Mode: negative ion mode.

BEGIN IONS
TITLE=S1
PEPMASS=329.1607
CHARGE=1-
113.104 19
211.168 31
221.154 98 C14H21O2-
239.165 88 C14H23O3- (C2H2O4 lost)
283.154 100 C15H23O5- (CH2O2 lost)
293.176 61
END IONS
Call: Composition C16H25O7-; not identified further. RT = 78 s CE 21.5.

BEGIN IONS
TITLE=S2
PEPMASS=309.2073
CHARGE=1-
115.075 3
137.096 10
153.091 3
155.107 29
171.102 25 C9H15O3-
185.118 3
193.123 15 C12H17O2-
209.118 10 C12H17O3-
247.206 3
263.202 3
265.217 7 C17H29O2- (CO2 lost)
281.214 2
291.197 83 C18H27O3- (H2O lost)
309.207 100 precursor
END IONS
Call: Likely formula C18H30O4 ([M-H]-, ion C18H29O4-). RT = 88 s CE 21.5.

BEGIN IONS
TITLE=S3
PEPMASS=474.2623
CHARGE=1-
54.940 3
69.997 11
70.001 15
104.901 2
121.864 3
196.037 11 C5H11NO5P-
277.217 100 C18H29O2-
361.147 3
474.263 66 precursor
END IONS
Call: lysophosphatidylethanolamine; LPE 18:3; C23H42NO7P; [M-H]-. RT = 109 s CE 21.5.

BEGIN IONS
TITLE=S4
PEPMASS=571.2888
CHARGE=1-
152.994 7
157.798 3
241.012 3 C6H10O8P-
255.233 6 C16H31O2-
315.048 7 C9H16O10P-
391.224 4
505.340 3
571.289 100 precursor
END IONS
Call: Lipid: LPI 16:0 (C25H49O12P, [M-H]-). The spectrum gives chain length, not branching or attachment site. RT = 122 s CE 21.5.

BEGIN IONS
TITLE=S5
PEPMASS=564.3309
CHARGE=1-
56.036 6
69.004 1
70.935 6
242.079 3
279.200 2
279.233 92 C18H31O2-
504.309 100 C25H47NO7P- (C2H4O2 lost)
564.328 1 precursor
END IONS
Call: [M+HCOO]- of LPC 18:2, C26H50NO7P (rule-based lipid annotation). RT = 102 s CE 21.5.

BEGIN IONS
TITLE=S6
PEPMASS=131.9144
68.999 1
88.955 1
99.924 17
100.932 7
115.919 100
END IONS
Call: No confident match or formula. RT = 88 s CE 21.5.

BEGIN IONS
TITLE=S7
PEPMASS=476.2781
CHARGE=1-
52.921 2
196.038 4
214.048 3
279.233 100 C18H31O2-
476.278 42 precursor
END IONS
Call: Likely formula C23H44NO7P ([M-H]-, ion C23H43NO7P-). RT = 118 s CE 21.5.

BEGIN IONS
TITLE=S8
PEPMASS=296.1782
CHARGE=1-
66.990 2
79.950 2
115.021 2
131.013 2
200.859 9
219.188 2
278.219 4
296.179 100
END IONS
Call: Unassigned. RT = 99 s CE 21.5.

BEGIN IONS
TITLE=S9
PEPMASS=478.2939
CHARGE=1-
116.118 6
137.013 6
196.037 8 C5H11NO5P-
281.249 89 C18H33O2-
361.447 8
478.294 100 precursor
END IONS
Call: Fragments are those of a lysophosphatidylethanolamine. Mass fits LPE 18:1, C23H46NO7P, as [M-H]-. Double-bond position and branching are not determined. RT = 186 s CE 21.5.

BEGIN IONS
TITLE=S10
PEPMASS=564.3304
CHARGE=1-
56.036 6
70.934 2
224.069 2
242.080 2
279.233 55 C18H31O2-
504.310 100 C25H47NO7P- (C2H4O2 lost)
END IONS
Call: Fragments are those of a lysophosphatidylcholine. Mass fits LPC 18:2, C26H50NO7P, as [M+HCOO]-. RT = 113 s CE 21.5.

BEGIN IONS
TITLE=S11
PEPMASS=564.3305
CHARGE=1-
56.036 6
224.069 3
242.079 1
279.233 35 C18H31O2-
504.310 100 C25H47NO7P- (C2H4O2 lost)
END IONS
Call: LPC 18:2, C26H50NO7P, [M+HCOO]-; lysophosphatidylcholine by its class-specific fragments. RT = 135 s CE 21.5.

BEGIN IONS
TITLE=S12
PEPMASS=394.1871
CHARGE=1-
99.007 5
116.927 1
276.160 1 C16H22NO3-
309.122 1
334.166 15 C18H24NO5- (C2H4O2 lost)
337.117 21 C16H19NO7-•
338.124 7 C16H20NO7- (C4H8 lost)
351.169 5 C18H25NO6-•
352.176 1 C18H26NO6- (C2H2O lost)
358.088 3
358.165 2 C20H24NO5- (2 H2O lost)
376.095 1
376.176 2 C20H26NO6- (H2O lost)
394.187 100 precursor
END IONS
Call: Composition C20H28NO7-; not identified further. This ion alone may not settle the call. RT = 70 s CE 21.5.

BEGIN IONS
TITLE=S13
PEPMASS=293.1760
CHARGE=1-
69.921 5
71.012 8
146.082 1
220.146 9
221.154 62 C14H21O2- (C3H4O2 lost)
236.105 100 C13H16O4-•
237.112 1
275.107 4
293.176 41 precursor
END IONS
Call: Composition C17H25O4-; not identified further. RT = 62 s CE 21.5.

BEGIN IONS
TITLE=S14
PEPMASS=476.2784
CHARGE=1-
52.921 2
214.048 1
279.200 2
279.233 100 C18H31O2-
476.277 37 precursor
END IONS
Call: Likely formula C23H44NO7P ([M-H]-, ion C23H43NO7P-). RT = 107 s CE 21.5.

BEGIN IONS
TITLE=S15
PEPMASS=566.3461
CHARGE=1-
71.060 12
87.865 2
108.937 2
121.164 2
281.249 34 C18H33O2-
405.762 2
506.325 100 C25H49NO7P- (C2H4O2 lost)
END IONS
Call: Lipid: LPC 18:1 (C26H52NO7P, [M+HCOO]-). RT = 179 s CE 21.5.

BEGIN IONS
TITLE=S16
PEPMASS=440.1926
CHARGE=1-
99.007 4
112.004 1
294.171 4
332.186 3
334.166 100 C18H24NO5-
350.198 1
358.166 4
376.176 4
394.187 38 C20H28NO7- (CH2O2 lost)
395.104 2
END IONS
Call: Composition C21H30NO9-; not identified further. RT = 72 s CE 21.5.

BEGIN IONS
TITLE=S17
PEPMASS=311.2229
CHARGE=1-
139.112 5
171.102 7 C9H15O3-
185.117 1
193.122 1 C12H17O2-
211.134 2 C12H19O3-
249.185 1
265.148 1
267.160 1 C15H23O4- (C3H8 lost)
267.196 1 C16H27O3- (C2H4O lost)
275.201 1 C18H27O2- (2 H2O lost)
293.178 1
293.212 12 C18H29O3- (H2O lost)
311.223 100 precursor
END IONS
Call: Composition C18H31O4-; not identified further. RT = 68 s CE 21.5.

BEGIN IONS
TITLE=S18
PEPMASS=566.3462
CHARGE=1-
71.060 12
281.220 1
281.248 50 C18H33O2-
506.325 100 C25H49NO7P- (C2H4O2 lost)
514.369 2
END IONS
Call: lysophosphatidylcholine; LPC 18:1; C26H52NO7P; [M+HCOO]-. RT = 168 s CE 21.5.

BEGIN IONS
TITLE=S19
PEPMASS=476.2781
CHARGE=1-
52.921 5
196.037 10 C5H11NO5P-
214.048 2
279.233 100 C18H31O2-
476.278 85 precursor
END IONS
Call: Likely formula C23H44NO7P ([M-H]-, ion C23H43NO7P-). RT = 140 s CE 21.5.

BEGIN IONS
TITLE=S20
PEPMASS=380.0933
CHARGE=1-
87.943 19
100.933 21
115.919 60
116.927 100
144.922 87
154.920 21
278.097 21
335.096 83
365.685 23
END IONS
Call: Not annotated. RT = 106 s CE 21.5.

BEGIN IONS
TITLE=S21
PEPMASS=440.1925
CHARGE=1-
112.004 1
294.171 3
332.186 1
334.166 100 C18H24NO5-
350.197 1
394.187 25 C20H28NO7- (CH2O2 lost)
END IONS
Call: Composition C21H30NO9-; not identified further. RT = 82 s CE 21.5.

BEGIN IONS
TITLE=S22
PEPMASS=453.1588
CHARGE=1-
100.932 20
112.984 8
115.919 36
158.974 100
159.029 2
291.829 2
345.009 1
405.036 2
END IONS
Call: No confident match or formula. RT = 67 s CE 21.5.

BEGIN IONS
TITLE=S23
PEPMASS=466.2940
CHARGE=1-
63.055 5
128.073 6
196.037 9 C5H11NO5P-
216.171 6
269.249 100 C17H33O2-
351.378 6
447.739 6
466.293 98 precursor
END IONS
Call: Fragments are those of a lysophosphatidylethanolamine. Mass fits LPE 17:0, C22H46NO7P, as [M-H]-. RT = 179 s CE 21.5.

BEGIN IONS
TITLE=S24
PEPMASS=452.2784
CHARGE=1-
70.953 4
70.957 1
170.875 1
196.037 9 C5H11NO5P-
214.049 2
255.206 2
255.233 100 C16H31O2-
288.158 1
452.278 94 precursor
END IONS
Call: lysophosphatidylethanolamine; LPE 16:0; C21H44NO7P; [M-H]-. RT = 177 s CE 21.5.

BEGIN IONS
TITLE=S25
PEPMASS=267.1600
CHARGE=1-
141.091 14 C8H13O2-
147.073 13
183.892 12
221.154 100 C14H21O2- (CH2O2 lost)
223.170 25 C14H23O2- (CO2 lost)
267.160 99 precursor
END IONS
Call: Composition C15H23O4-; not identified further. RT = 109 s CE 21.5.

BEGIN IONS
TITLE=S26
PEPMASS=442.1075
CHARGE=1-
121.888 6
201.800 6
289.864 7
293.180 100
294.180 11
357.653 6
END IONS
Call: Not annotated. RT = 124 s CE 21.5.

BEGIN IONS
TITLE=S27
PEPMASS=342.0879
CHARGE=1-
85.906 1
99.924 2
134.046 100 C4H8NO4-
296.082 14 C11H14N5O3S- (CH2O2 lost)
296.188 2
327.111 3
END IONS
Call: Composition C12H16N5O5S-; not identified further. RT = 63 s CE 21.5.

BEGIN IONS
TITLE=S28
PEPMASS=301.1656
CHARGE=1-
59.012 13
99.924 12
101.059 27
115.919 9
141.091 5
144.922 6
155.069 5
198.863 6
199.850 27
200.851 4
211.170 5 C13H23O2- (C2H2O4 lost)
237.150 35 C14H21O3- (CH2O2 + H2O lost)
255.160 100 C14H23O4- (CH2O2 lost)
257.049 17
END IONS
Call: Composition C15H25O6-; not identified further. RT = 84 s CE 21.5.

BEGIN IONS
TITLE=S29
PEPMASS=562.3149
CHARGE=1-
78.082 3
132.943 2
242.079 6
260.935 3
265.149 3
277.217 100 C18H29O2-
404.232 3
502.236 2
502.294 97 C25H45NO7P- (C2H4O2 lost)
502.404 3
END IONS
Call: Fragments are those of a lysophosphatidylcholine. Mass fits LPC 18:3, C26H48NO7P, as [M+HCOO]-. RT = 80 s CE 21.5.

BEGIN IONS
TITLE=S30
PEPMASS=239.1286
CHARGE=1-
101.059 6
154.062 15
167.143 2
182.058 3
195.138 100 C12H19O2- (CO2 lost)
195.175 1
196.142 2
223.028 2
239.129 25 precursor
END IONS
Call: Likely formula C13H20O4 ([M-H]-, ion C13H19O4-). RT = 78 s CE 21.5.
Ranked candidates for C13H20O4 [M-H]-: CC(C)CC(=O)C1=C(O)C(CC(C)C)OC1=O: 0.07; CC(C)(C)C(=O)C1(O)OC(=O)C=C1C(C)(C)C (in silico): 0.07; other: 0.86

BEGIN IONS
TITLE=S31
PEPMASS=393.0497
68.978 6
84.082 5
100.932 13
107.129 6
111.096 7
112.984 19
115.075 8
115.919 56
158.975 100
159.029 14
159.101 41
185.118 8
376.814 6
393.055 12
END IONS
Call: Unknown. RT = 64 s CE 21.5.

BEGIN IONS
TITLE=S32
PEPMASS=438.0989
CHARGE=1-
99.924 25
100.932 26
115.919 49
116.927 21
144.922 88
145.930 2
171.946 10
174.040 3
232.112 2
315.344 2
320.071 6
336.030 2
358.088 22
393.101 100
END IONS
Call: Unknown. RT = 69 s CE 21.5.

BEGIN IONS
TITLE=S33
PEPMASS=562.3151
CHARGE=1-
71.989 2
72.026 2
75.882 2
80.875 2
242.077 2
277.217 50 C18H29O2-
308.043 2
406.205 2
502.294 100 C25H45NO7P- (C2H4O2 lost)
548.273 2
END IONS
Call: lysophosphatidylcholine; LPC 18:3; C26H48NO7P; [M+HCOO]-. RT = 104 s CE 21.5.

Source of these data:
Organism: Solanum lycopersicum
Acquired on: Thermo Q Exactive Plus Orbitrap
Sample: material: roots; treatment: hypoxia (48 h waterlogging); strain: Moneymaker; extract: isopropanol/chloroform/methanol lipid extraction; method: C30 reversed phase, negative mode
Dataset: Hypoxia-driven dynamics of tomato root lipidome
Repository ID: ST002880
